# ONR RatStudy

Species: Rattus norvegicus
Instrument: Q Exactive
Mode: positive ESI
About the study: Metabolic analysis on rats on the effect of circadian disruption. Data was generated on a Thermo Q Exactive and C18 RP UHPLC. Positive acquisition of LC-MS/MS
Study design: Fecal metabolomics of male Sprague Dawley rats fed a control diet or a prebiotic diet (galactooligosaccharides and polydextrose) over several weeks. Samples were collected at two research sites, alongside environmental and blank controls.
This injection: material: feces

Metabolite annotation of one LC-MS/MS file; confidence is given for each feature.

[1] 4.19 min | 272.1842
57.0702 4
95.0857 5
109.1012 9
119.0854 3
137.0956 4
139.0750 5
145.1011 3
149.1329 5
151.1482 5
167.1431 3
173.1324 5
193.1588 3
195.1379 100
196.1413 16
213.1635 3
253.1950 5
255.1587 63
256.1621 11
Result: Main product ions: 255.1587 C14H23O4+, 195.1379 C12H19O2+, 151.1482 C11H19+, 109.1012 C8H13+. C14H26NO4+; most likely C14H22O4 as [M+NH4]+. No structure assigned.
Possible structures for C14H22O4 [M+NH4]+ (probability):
CCC1(C(C)C)OC(=O)C(=C(C)OC(C)=O)C1C 16%
CC(C)(C)CC(C)(C)C1=CC(=O)OC1CC(=O)O 6%
CCC1(CC)OC(=O)C(=C(C)OC(C)=O)C1(C)C 5%
something else 73%

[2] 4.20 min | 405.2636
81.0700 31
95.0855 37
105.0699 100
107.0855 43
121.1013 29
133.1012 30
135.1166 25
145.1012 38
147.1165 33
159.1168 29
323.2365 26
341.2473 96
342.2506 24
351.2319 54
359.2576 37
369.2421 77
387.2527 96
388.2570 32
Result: Composition C24H37O5+; not identified further. Likely class: Steroids and steroid derivatives.

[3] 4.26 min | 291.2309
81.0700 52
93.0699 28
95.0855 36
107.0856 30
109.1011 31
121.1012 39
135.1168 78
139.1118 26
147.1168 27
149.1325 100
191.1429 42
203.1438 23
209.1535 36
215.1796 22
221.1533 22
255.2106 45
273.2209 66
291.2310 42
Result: Composition C19H31O2+; not identified further.

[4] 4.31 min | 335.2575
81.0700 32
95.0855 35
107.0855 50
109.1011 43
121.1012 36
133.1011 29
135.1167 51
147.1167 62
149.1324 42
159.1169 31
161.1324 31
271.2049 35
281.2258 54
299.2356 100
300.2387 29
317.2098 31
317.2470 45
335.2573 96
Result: Neutral losses: H2O (water) to 317.2470, H4O2 (two waters) to 299.2356. C21H34O3, [M+H]+: 11-Keto-pregnanediol or an isomer (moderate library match). CC(O)C1CCC2C3CCC4CC(O)CCC4(C)C3C(=O)CC12C. Belongs to Steroids and steroid derivatives.

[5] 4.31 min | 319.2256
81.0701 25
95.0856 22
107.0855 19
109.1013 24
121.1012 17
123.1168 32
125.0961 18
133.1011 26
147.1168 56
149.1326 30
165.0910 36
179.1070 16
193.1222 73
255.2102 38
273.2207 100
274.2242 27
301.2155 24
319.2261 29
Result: Composition C20H31O3+; not identified further. Likely class: Prenol lipids.

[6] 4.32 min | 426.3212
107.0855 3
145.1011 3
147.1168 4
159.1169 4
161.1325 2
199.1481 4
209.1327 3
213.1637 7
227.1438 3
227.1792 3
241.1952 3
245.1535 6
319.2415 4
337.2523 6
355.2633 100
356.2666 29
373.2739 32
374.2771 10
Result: Fragment formulas: 373.2739 C24H37O3+, 355.2633 C24H35O2+, 337.2523 C24H33O+, 213.1637 C16H21+, 199.1481 C15H19+, 159.1169 C12H15+. Neutral formula C24H40O5 ([M+NH4]+); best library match cholic acid, SMILES CC(CCC(=O)O)C1CCC2C3C(O)CC4CC(O)CCC4(C)C3CC(O)C12C. Class: Steroids and steroid derivatives.

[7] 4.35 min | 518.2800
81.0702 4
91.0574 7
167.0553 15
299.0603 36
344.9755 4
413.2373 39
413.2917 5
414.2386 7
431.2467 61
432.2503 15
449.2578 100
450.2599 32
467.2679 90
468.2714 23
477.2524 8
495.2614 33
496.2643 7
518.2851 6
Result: No annotation.

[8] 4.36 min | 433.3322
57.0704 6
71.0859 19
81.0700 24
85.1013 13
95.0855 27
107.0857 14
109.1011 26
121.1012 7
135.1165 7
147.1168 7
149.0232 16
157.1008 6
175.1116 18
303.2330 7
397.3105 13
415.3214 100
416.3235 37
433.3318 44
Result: Composition C27H45O4+; not identified further. Likely class: Steroids and steroid derivatives.

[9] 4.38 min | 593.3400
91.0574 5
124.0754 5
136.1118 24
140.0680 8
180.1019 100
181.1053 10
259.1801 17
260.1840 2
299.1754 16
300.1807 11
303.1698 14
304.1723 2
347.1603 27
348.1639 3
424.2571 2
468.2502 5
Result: No annotation.

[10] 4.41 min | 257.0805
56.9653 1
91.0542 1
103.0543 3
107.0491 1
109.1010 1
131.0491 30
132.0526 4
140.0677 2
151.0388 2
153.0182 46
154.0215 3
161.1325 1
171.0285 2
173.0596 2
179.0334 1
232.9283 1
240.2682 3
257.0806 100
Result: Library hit: Pinocembrin; C15H12O4; [M+H]+; O=C1CC(c2ccccc2)Oc2cc(O)cc(O)c21. (Phenylpropanoids and polyketides > Flavonoids)

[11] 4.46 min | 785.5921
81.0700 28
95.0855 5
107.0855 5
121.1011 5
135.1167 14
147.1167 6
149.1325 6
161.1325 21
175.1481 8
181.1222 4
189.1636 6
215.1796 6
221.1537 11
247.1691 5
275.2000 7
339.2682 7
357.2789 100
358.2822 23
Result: Composition C48H81O8+; not identified further. Likely class: Steroids and steroid derivatives.
Possible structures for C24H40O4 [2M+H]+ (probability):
Hyodeoxycholic acid, CC(CCC(=O)O)C1CCC2C3CC(O)C4CC(O)CCC4(C)C3CCC12C 30%
ChenoDeoxyCholic acid, CC(CCC(=O)O)C1CCC2C3C(O)CC4CC(O)CCC4(C)C3CCC12C 12%
CC(CCC(=O)O)C1CCC2C3CCC4CC(O)CCC4(C)C3C(O)CC12C 4%
something else 54%

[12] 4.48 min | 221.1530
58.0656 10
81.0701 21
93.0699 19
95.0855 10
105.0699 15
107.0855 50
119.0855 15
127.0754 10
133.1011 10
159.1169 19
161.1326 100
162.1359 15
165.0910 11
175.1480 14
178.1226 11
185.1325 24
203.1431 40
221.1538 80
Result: Assigned ions: 203.1431 C14H19O+, 185.1325 C14H17+, 161.1326 C12H17+, 107.0855 C8H11+, 93.0699 C7H9+, 81.0701 C6H9+. Composition C14H21O2+; not identified further.

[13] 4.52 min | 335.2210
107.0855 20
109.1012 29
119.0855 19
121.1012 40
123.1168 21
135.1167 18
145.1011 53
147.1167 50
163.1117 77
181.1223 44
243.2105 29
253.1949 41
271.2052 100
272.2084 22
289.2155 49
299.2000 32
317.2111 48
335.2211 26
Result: C20H31O4+; most likely C20H30O4 as [M+H]+. No structure assigned.
Possible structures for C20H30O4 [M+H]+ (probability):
C=CC1(C)CC(O)C2(CCC3C(C)(C(=O)O)CCCC3(C)C2=O)C1 14%
CC1(C(=O)O)CCCC2(C)C3CCC4CC3(CCC12)CC4C(=O)O 6%
CC(C)C1=CC23CCC4C(C)(C(=O)O)CCCC4(C)C2CC1OO3 5%
CC1C(=O)C23CCC4C(C)(C(=O)O)CCCC4(C)C2(O)CCC1C3 4%
Agathic acid, C=C1CCC2C(C)(C(=O)O)CCCC2(C)C1CCC(C)=CC(=O)O 3%
something else 68%

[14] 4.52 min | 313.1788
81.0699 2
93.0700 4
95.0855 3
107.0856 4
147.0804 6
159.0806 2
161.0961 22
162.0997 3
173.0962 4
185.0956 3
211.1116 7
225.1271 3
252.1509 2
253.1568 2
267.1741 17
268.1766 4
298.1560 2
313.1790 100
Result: Assigned ions: 267.1741 C19H23O+, 211.1116 C15H15O+, 161.0961 C11H13O+, 147.0804 C10H11O+. Composition C20H25O3+; not identified further.

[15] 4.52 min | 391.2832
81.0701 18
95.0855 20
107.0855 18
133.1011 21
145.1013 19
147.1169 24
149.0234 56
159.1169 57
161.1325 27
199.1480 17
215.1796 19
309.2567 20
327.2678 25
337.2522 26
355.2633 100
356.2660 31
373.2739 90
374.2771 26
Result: Fragments: 373.2739 C24H37O3+, 355.2633 C24H35O2+, 159.1169 C12H15+. Composition C24H39O4+; not identified further. Likely class: Steroids and steroid derivatives.

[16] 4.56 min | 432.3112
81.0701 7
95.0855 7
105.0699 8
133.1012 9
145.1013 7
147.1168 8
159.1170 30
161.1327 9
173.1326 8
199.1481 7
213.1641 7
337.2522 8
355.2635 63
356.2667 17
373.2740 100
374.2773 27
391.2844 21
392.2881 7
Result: Composition C26H42NO4+; not identified further. This ion alone may not settle the call.

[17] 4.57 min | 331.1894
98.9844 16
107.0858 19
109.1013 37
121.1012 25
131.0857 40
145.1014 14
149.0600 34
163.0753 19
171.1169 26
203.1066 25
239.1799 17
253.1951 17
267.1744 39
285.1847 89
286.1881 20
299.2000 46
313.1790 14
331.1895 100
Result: C20H27O4+; most likely C20H26O4 as [M+H]+. No structure assigned.

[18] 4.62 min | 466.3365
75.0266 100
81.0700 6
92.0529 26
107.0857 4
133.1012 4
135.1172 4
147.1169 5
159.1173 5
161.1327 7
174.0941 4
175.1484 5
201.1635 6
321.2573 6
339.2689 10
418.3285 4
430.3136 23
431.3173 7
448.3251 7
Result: C27H48NO3S+; most likely C27H47NO3S as [M+H]+. No structure assigned. Likely class: Steroids and steroid derivatives.
Possible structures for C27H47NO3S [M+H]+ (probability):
CSCCNC(=O)CCC(C)C1CCC2C3CCC4CC(O)CCC4(C)C3CC(O)C12C 16%
CSCCNC(=O)CCC(C)C1CCC2C3C(O)CC4CC(O)CCC4(C)C3CCC12C 11%
CSCCNC(=O)CCC(C)C1CCC2C3CC(O)C4CC(O)CCC4(C)C3CCC12C (in silico) 3%
something else 70%

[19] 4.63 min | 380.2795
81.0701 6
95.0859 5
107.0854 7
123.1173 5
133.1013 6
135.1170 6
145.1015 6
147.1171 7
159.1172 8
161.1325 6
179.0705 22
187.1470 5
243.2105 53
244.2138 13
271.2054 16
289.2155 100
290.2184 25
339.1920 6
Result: C22H38NO4+; most likely C22H34O4 as [M+NH4]+. No structure assigned.
Possible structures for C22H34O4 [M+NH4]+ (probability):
C=C1CCC2C(C)(C(=O)OC)CCCC2(C)C1CCC(C)=CC(=O)OC 7%
CCOC(=O)C1(C)CCCC2(C)C1CCC13CC(C)(CCC12)C(O)C3=O 3%
something else 90%

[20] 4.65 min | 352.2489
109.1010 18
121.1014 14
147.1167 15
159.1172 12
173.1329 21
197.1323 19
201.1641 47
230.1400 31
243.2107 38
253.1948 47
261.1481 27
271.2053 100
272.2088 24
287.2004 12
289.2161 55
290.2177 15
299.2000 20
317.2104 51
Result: Composition C20H34NO4+; not identified further.
